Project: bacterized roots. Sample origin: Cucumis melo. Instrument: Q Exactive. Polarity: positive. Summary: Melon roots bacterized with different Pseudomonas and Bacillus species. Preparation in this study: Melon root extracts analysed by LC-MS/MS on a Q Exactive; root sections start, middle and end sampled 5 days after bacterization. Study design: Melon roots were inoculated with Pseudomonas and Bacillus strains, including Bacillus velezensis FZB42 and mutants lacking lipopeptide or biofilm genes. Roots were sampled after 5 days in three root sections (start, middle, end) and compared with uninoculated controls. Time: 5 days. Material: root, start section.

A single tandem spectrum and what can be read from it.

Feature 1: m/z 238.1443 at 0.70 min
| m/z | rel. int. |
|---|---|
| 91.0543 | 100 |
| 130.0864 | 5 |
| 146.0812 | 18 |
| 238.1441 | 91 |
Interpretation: Composition C13H20NO3+; not identified further. Estimated probability 0.98.
Fragment ions: 91.0543 C7H7+ | 130.0864 C6H12NO2+ | 146.0812 C6H12NO3+ (loss of C7H8) | 238.1441 C13H20NO3+ (precursor)
